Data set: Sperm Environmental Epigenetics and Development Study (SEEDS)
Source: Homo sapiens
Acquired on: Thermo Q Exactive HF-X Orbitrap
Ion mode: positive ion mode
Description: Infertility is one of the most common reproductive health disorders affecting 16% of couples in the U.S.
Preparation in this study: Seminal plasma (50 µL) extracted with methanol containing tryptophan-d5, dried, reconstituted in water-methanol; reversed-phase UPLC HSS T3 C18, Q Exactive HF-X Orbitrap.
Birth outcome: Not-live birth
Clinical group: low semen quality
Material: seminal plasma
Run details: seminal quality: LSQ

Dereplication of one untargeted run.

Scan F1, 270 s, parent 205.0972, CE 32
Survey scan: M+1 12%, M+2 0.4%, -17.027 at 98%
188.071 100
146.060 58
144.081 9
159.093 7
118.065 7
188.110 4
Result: Tryptophan, C11H12N2O2, [M+H]+, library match (level 2). SMILES NC(Cc1c[nH]c2ccccc12)C(=O)O The isomer O=C(O)CNCc1c[nH]c2ccccc12 fits about as well.
Fragment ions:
  118.065 = C8H8N+
  144.081 = C10H10N+
  146.060 = C9H8NO+
  159.093 = C10H11N2+
  188.071 = C11H10NO2+

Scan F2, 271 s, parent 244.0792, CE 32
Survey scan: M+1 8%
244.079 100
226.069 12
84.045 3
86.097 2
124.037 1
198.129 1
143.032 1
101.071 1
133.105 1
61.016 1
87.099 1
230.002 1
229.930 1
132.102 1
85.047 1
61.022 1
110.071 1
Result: C8H15NNaO6+; most likely C8H15NO6 as [M+Na]+. No structure assigned.
Fragment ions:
  84.045 = C4H6NO+
  86.097 = C5H12N+
  124.037 = C4H7NNaO2+
  132.102 = C6H14NO2+
  143.032 = C4H8NaO4+
  226.069 = C8H13NNaO5+
  244.079 = C8H15NNaO6+ (precursor)

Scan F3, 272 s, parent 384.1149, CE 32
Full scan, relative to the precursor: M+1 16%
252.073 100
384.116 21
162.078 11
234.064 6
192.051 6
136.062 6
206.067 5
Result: S-N6-succinyladenosine, C14H17N5O8, [M+H]+, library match (level 2). SMILES O=C(O)CC(Nc1ncnc2c1ncn2C1OC(CO)C(O)C1O)C(=O)O.
Fragment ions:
  136.062 = C5H6N5+ protonated adenine
  162.078 = C7H8N5+
  192.051 = C6H10NO6+
  206.067 = C8H8N5O2+
  252.073 = C9H10N5O4+ (*n1cnc2c(NC(CC(=O)O)C(=O)O)ncnc21)
  384.116 = C14H18N5O8+ (precursor)

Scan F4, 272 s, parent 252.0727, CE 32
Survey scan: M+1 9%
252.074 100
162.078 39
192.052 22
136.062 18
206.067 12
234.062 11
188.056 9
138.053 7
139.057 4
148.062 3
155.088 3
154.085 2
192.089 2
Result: Composition C9H10N5O4+; not identified further.
Fragment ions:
  136.062 = C5H6N5+
  138.053 = C5H6N4O+•
  148.062 = C6H6N5+
  162.078 = C7H8N5+
  188.056 = C8H6N5O+
  192.052 = C7H6N5O2+
  206.067 = C8H8N5O2+
  234.062 = C9H8N5O3+
  252.074 = C9H10N5O4+ (precursor)

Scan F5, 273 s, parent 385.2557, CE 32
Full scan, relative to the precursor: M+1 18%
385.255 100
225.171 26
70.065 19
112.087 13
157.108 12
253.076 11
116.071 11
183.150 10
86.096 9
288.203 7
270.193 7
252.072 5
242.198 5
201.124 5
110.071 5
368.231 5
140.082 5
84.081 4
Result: C17H33N6O4+; most likely C17H32N6O4 as [M+H]+. No structure assigned. Likely class: Carboxylic acids and derivatives.
Fragment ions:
  70.065 = C4H8N+
  84.081 = C5H10N+
  86.096 = C5H12N+
  110.071 = C5H8N3+
  112.087 = C5H10N3+
  116.071 = C5H10NO2+
  140.082 = C6H10N3O+
  157.108 = C6H13N4O+
  183.150 = C10H19N2O+
  201.124 = C9H17N2O3+
  225.171 = C11H21N4O+
  242.198 = C11H24N5O+
  270.193 = C12H24N5O2+
  288.203 = C12H26N5O3+
  368.231 = C17H30N5O4+
  385.255 = C17H33N6O4+ (precursor)
Possible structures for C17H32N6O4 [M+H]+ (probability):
  Arg-Ile-Pro, CCC(C)C(NC(=O)C(N)CCCN=C(N)N)C(=O)N1CCCC1C(=O)O, p=0.11
  something else, p=0.89

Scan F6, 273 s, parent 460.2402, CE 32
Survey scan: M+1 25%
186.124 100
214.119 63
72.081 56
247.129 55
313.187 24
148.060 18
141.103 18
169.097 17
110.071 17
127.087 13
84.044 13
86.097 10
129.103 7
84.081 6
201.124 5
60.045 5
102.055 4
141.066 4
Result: C19H34N5O8+; most likely C19H33N5O8 as [M+H]+. No structure assigned.
Fragment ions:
  60.045 = C2H6NO+
  72.081 = C4H10N+
  84.044 = C4H6NO+
  84.081 = C5H10N+
  86.097 = C5H12N+
  102.055 = C4H8NO2+
  110.071 = C5H8N3+
  127.087 = C6H11N2O+
  129.103 = C6H13N2O+
  141.066 = C6H9N2O2+
  141.103 = C7H13N2O+
  148.060 = C5H10NO4+
  169.097 = C8H13N2O2+
  186.124 = C8H16N3O2+
  201.124 = C9H17N2O3+
  214.119 = C9H16N3O3+
  247.129 = C10H19N2O5+
Possible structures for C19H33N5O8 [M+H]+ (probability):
  CC(C)C(NC(=O)C(N)CC(N)=O)C(=O)NC(C(=O)NC(CCC(=O)O)C(=O)O)C(C)C (in silico), p=0.19
  something else, p=0.81

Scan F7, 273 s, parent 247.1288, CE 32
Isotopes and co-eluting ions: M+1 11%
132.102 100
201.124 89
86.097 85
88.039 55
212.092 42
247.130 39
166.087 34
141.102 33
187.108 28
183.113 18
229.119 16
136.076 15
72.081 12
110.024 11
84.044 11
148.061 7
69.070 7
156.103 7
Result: C10H18N2O5, [M+H]+: aspartylleucine or an isomer (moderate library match). CC(C)CC(NC(=O)C(N)CC(=O)O)C(=O)O Co-elutes with F6, which gives this ion as a fragment: possibly formed in the source.
Fragment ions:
  69.070 = C5H9+
  72.081 = C4H10N+
  84.044 = C4H6NO+
  86.097 = C5H12N+
  88.039 = C3H6NO2+
  110.024 = C5H4NO2+
  132.102 = C6H14NO2+
  141.102 = C7H13N2O+
  166.087 = C9H12NO2+
  183.113 = C9H15N2O2+
  187.108 = C8H15N2O3+
  201.124 = C9H17N2O3+
  212.092 = C10H14NO4+
  229.119 = C10H17N2O4+
  247.130 = C10H19N2O5+ (precursor)

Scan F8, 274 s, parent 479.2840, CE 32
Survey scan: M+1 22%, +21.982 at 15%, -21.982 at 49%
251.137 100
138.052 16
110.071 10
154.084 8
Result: Composition C22H40N4NaO6+; not identified further. Likely class: Carboxylic acids and derivatives.
Fragment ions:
  110.071 = C5H8N3+
  138.052 = C5H9NNaO2+
  154.084 = C6H13NNaO2+
  251.137 = C11H20N2NaO3+

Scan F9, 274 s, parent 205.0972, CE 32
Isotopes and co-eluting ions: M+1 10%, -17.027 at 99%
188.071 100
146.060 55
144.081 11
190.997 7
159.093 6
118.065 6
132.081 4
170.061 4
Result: Neutral formula C11H12N2O2 ([M+H]+); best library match Tryptophan, SMILES NC(Cc1c[nH]c2ccccc12)C(=O)O. The isomer O=C(O)CNCc1c[nH]c2ccccc12 fits about as well.
Fragment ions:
  118.065 = C8H8N+
  132.081 = C9H10N+
  144.081 = C10H10N+
  146.060 = C9H8NO+
  170.061 = C11H8NO+
  188.071 = C11H10NO2+

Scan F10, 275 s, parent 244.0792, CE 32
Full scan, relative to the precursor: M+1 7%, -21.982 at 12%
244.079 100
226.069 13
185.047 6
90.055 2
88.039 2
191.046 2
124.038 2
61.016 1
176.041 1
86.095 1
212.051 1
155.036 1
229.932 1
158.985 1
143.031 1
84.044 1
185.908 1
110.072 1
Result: Composition C8H15NNaO6+; not identified further.
Fragment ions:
  84.044 = C4H6NO+
  88.039 = C3H6NO2+
  90.055 = C3H8NO2+
  143.031 = C4H8NaO4+
  226.069 = C8H13NNaO5+
  244.079 = C8H15NNaO6+ (precursor)

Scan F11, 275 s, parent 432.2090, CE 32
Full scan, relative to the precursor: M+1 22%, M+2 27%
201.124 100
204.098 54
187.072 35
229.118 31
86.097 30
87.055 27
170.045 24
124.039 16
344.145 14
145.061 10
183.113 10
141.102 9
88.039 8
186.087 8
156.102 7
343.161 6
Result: C17H30N5O8+; most likely C17H29N5O8 as [M+H]+. No structure assigned.
Fragment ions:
  86.097 = C5H12N+
  87.055 = C3H7N2O+
  88.039 = C3H6NO2+
  124.039 = C6H6NO2+
  141.102 = C7H13N2O+
  145.061 = C5H9N2O3+
  156.102 = C8H14NO2+
  170.045 = C7H8NO4+
  183.113 = C9H15N2O2+
  186.087 = C7H12N3O3+
  187.072 = C7H11N2O4+
  201.124 = C9H17N2O3+
  204.098 = C7H14N3O4+
  229.118 = C10H17N2O4+
  343.161 = C14H23N4O6+
  344.145 = C14H22N3O7+

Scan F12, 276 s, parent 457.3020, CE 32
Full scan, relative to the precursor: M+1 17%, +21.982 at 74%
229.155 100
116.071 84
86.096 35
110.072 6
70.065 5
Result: Composition C22H41N4O6+; not identified further.
Fragment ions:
  70.065 = C4H8N+
  86.096 = C5H12N+
  110.072 = C5H8N3+
  116.071 = C5H10NO2+
  229.155 = C11H21N2O3+

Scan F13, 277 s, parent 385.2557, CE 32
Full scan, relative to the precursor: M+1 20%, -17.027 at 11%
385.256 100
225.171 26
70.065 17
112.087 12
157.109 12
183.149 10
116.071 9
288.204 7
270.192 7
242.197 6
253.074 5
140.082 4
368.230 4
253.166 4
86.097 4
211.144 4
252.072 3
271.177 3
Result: C17H33N6O4+; most likely C17H32N6O4 as [M+H]+. No structure assigned. Likely class: Carboxylic acids and derivatives.
Fragment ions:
  70.065 = C4H8N+
  86.097 = C5H12N+
  112.087 = C5H10N3+
  116.071 = C5H10NO2+
  140.082 = C6H10N3O+
  157.109 = C6H13N4O+
  183.149 = C10H19N2O+
  211.144 = C11H19N2O2+
  225.171 = C11H21N4O+
  242.197 = C11H24N5O+
  253.166 = C12H21N4O2+
  270.192 = C12H24N5O2+
  271.177 = C12H23N4O3+
  288.204 = C12H26N5O3+
  368.230 = C17H30N5O4+
  385.256 = C17H33N6O4+ (precursor)
Possible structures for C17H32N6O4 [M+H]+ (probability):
  Arg-Ile-Pro, CCC(C)C(NC(=O)C(N)CCCN=C(N)N)C(=O)N1CCCC1C(=O)O, p=0.11
  something else, p=0.89

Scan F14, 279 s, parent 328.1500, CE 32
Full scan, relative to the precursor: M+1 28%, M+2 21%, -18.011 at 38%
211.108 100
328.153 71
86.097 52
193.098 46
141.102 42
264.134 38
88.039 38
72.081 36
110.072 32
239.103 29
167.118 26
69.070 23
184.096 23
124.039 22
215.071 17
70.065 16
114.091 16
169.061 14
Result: Unassigned.

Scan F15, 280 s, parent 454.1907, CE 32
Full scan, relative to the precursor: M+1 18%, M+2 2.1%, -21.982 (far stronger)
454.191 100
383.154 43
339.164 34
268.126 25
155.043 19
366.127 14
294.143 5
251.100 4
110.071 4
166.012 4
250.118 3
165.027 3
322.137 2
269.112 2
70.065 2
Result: C17H29N5NaO8+; most likely C17H29N5O8 as [M+Na]+. No structure assigned.
Fragment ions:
  70.065 = C4H8N+
  110.071 = C5H8N3+
  155.043 = C4H8N2NaO3+
  165.027 = C5H6N2NaO3+
  268.126 = C10H19N3NaO4+
  269.112 = C10H18N2NaO5+
  294.143 = C12H21N3NaO4+
  322.137 = C13H21N3NaO5+
  339.164 = C13H24N4NaO5+
  366.127 = C14H21N3NaO7+
  383.154 = C14H24N4NaO7+
  454.191 = C17H29N5NaO8+ (precursor)

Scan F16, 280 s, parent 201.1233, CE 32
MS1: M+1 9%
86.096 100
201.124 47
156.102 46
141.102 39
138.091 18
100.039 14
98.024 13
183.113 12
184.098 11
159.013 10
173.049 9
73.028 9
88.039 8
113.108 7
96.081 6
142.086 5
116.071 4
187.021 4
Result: Ion formula probably C9H17N2O3+.
Fragment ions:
  73.028 = C3H5O2+
  86.096 = C5H12N+
  88.039 = C3H6NO2+
  96.081 = C6H10N+
  98.024 = C4H4NO2+
  100.039 = C4H6NO2+
  113.108 = C6H13N2+
  116.071 = C5H10NO2+
  138.091 = C8H12NO+
  141.102 = C7H13N2O+
  142.086 = C7H12NO2+
  156.102 = C8H14NO2+
  183.113 = C9H15N2O2+
  201.124 = C9H17N2O3+ (precursor)

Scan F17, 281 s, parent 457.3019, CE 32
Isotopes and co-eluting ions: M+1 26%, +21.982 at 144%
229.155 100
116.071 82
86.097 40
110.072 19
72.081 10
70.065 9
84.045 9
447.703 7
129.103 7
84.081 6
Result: Composition C22H41N4O6+; not identified further.
Fragment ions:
  70.065 = C4H8N+
  72.081 = C4H10N+
  84.045 = C4H6NO+
  84.081 = C5H10N+
  86.097 = C5H12N+
  110.072 = C5H8N3+
  116.071 = C5H10NO2+
  129.103 = C6H13N2O+
  229.155 = C11H21N2O3+

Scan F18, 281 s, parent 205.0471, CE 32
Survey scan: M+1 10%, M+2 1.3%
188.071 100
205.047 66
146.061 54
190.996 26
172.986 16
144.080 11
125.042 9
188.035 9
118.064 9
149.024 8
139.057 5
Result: No annotation.

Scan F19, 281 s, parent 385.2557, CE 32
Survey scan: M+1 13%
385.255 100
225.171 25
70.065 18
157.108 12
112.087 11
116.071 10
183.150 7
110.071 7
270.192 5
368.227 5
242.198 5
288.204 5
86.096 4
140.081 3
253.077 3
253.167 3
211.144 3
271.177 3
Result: C17H33N6O4+; most likely C17H32N6O4 as [M+H]+. No structure assigned. Likely class: Carboxylic acids and derivatives.
Fragment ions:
  70.065 = C4H8N+
  86.096 = C5H12N+
  110.071 = C5H8N3+
  112.087 = C5H10N3+
  116.071 = C5H10NO2+
  140.081 = C6H10N3O+
  157.108 = C6H13N4O+
  183.150 = C10H19N2O+
  211.144 = C11H19N2O2+
  225.171 = C11H21N4O+
  242.198 = C11H24N5O+
  253.167 = C12H21N4O2+
  270.192 = C12H24N5O2+
  271.177 = C12H23N4O3+
  288.204 = C12H26N5O3+
  385.255 = C17H33N6O4+ (precursor)
Possible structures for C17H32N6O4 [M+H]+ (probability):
  Arg-Ile-Pro, CCC(C)C(NC(=O)C(N)CCCN=C(N)N)C(=O)N1CCCC1C(=O)O, p=0.11
  something else, p=0.89

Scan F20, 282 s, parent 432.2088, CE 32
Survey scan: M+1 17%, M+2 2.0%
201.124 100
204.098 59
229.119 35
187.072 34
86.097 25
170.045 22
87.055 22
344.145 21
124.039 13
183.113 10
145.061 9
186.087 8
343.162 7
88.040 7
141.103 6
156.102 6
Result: C17H30N5O8+; most likely C17H29N5O8 as [M+H]+. No structure assigned.
Fragment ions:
  86.097 = C5H12N+
  87.055 = C3H7N2O+
  88.040 = C3H6NO2+
  124.039 = C6H6NO2+
  141.103 = C7H13N2O+
  145.061 = C5H9N2O3+
  156.102 = C8H14NO2+
  170.045 = C7H8NO4+
  183.113 = C9H15N2O2+
  186.087 = C7H12N3O3+
  187.072 = C7H11N2O4+
  201.124 = C9H17N2O3+
  204.098 = C7H14N3O4+
  229.119 = C10H17N2O4+
  343.162 = C14H23N4O6+
  344.145 = C14H22N3O7+

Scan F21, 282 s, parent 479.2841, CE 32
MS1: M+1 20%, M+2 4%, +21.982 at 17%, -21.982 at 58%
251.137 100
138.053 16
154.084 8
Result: Composition C22H40N4NaO6+; not identified further.
Fragment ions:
  138.053 = C5H9NNaO2+
  154.084 = C6H13NNaO2+
  251.137 = C11H20N2NaO3+

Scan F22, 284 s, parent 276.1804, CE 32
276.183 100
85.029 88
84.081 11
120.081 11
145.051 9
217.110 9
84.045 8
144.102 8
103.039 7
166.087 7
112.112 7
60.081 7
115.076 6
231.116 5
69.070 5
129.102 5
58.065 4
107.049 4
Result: acylcarnitine; CAR 6:0;O; C13H25NO5; [M+H]+.
Fragment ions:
  58.065 = C3H8N+
  60.081 = C3H10N+
  69.070 = C5H9+
  84.045 = C4H6NO+
  84.081 = C5H10N+
  85.029 = C4H5O2+
  103.039 = C4H7O3+
  107.049 = C7H7O+
  112.112 = C7H14N+
  115.076 = C6H11O2+
  120.081 = C8H10N+
  144.102 = C7H14NO2+
  145.051 = C6H9O4+
  276.183 = C13H26NO5+ (precursor)

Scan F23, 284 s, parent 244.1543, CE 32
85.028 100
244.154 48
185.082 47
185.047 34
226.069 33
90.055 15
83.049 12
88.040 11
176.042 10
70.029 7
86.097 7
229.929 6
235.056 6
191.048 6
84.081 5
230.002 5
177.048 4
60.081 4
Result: Composition C12H22NO4+; not identified further.
Fragment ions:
  60.081 = C3H10N+
  70.029 = C3H4NO+
  83.049 = C5H7O+
  84.081 = C5H10N+
  85.028 = C4H5O2+
  86.097 = C5H12N+
  88.040 = C3H6NO2+
  90.055 = C3H8NO2+
  244.154 = C12H22NO4+ (precursor)

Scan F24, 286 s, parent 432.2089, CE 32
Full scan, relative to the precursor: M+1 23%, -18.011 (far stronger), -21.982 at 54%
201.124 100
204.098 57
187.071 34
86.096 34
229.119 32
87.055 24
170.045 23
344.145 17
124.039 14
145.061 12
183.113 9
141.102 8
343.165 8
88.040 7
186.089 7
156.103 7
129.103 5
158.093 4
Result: C17H30N5O8+; most likely C17H29N5O8 as [M+H]+. No structure assigned. Likely class: Polypeptides.
Fragment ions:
  86.096 = C5H12N+
  87.055 = C3H7N2O+
  88.040 = C3H6NO2+
  124.039 = C6H6NO2+
  129.103 = C6H13N2O+
  141.102 = C7H13N2O+
  145.061 = C5H9N2O3+
  156.103 = C8H14NO2+
  158.093 = C6H12N3O2+
  170.045 = C7H8NO4+
  183.113 = C9H15N2O2+
  187.071 = C7H11N2O4+
  201.124 = C9H17N2O3+
  204.098 = C7H14N3O4+
  229.119 = C10H17N2O4+
  344.145 = C14H22N3O7+

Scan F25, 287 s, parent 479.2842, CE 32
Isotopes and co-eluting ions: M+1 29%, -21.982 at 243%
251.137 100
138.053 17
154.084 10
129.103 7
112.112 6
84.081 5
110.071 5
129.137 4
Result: Composition C22H40N4NaO6+; not identified further.
Fragment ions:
  84.081 = C5H10N+
  110.071 = C5H8N3+
  112.112 = C7H14N+
  129.103 = C6H13N2O+
  138.053 = C5H9NNaO2+
  154.084 = C6H13NNaO2+
  251.137 = C11H20N2NaO3+

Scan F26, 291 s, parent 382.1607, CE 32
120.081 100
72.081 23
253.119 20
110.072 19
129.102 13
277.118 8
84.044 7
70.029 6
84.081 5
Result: C17H24N3O7+; most likely C17H23N3O7 as [M+H]+. No structure assigned.
Fragment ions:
  70.029 = C3H4NO+
  72.081 = C4H10N+
  84.044 = C4H6NO+
  84.081 = C5H10N+
  110.072 = C5H8N3+
  120.081 = C8H10N+
  129.102 = C6H13N2O+
  253.119 = C12H17N2O4+
  277.118 = C14H17N2O4+
Possible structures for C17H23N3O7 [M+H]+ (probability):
  NC(CCC(=O)NC(Cc1ccccc1)C(=O)NC(CO)C(=O)O)C(=O)O (in silico), p=0.22
  something else, p=0.78

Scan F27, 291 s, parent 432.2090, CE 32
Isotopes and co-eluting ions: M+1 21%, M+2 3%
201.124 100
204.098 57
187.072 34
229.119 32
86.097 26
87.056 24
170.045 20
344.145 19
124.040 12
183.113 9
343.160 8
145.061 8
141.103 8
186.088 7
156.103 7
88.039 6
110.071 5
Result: C17H30N5O8+; most likely C17H29N5O8 as [M+H]+. No structure assigned.
Fragment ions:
  86.097 = C5H12N+
  87.056 = C3H7N2O+
  88.039 = C3H6NO2+
  110.071 = C5H8N3+
  124.040 = C6H6NO2+
  141.103 = C7H13N2O+
  145.061 = C5H9N2O3+
  156.103 = C8H14NO2+
  170.045 = C7H8NO4+
  183.113 = C9H15N2O2+
  186.088 = C7H12N3O3+
  187.072 = C7H11N2O4+
  201.124 = C9H17N2O3+
  204.098 = C7H14N3O4+
  229.119 = C10H17N2O4+
  344.145 = C14H22N3O7+

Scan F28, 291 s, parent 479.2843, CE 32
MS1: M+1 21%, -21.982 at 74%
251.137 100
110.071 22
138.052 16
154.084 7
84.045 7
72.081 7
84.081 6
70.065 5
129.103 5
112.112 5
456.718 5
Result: Composition C22H40N4NaO6+; not identified further. Likely class: Carboxylic acids and derivatives.
Fragment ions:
  70.065 = C4H8N+
  72.081 = C4H10N+
  84.045 = C4H6NO+
  84.081 = C5H10N+
  110.071 = C5H8N3+
  112.112 = C7H14N+
  129.103 = C6H13N2O+
  138.052 = C5H9NNaO2+
  154.084 = C6H13NNaO2+
  251.137 = C11H20N2NaO3+

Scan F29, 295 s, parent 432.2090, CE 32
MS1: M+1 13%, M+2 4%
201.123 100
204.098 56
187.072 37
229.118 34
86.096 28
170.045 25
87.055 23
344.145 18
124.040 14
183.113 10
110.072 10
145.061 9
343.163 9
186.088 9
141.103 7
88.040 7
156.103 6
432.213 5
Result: C17H30N5O8+; most likely C17H29N5O8 as [M+H]+. No structure assigned.
Fragment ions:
  86.096 = C5H12N+
  87.055 = C3H7N2O+
  88.040 = C3H6NO2+
  110.072 = C5H8N3+
  124.040 = C6H6NO2+
  141.103 = C7H13N2O+
  145.061 = C5H9N2O3+
  156.103 = C8H14NO2+
  170.045 = C7H8NO4+
  183.113 = C9H15N2O2+
  186.088 = C7H12N3O3+
  187.072 = C7H11N2O4+
  201.123 = C9H17N2O3+
  204.098 = C7H14N3O4+
  229.118 = C10H17N2O4+
  344.145 = C14H22N3O7+
  432.213 = C17H30N5O8+ (precursor)
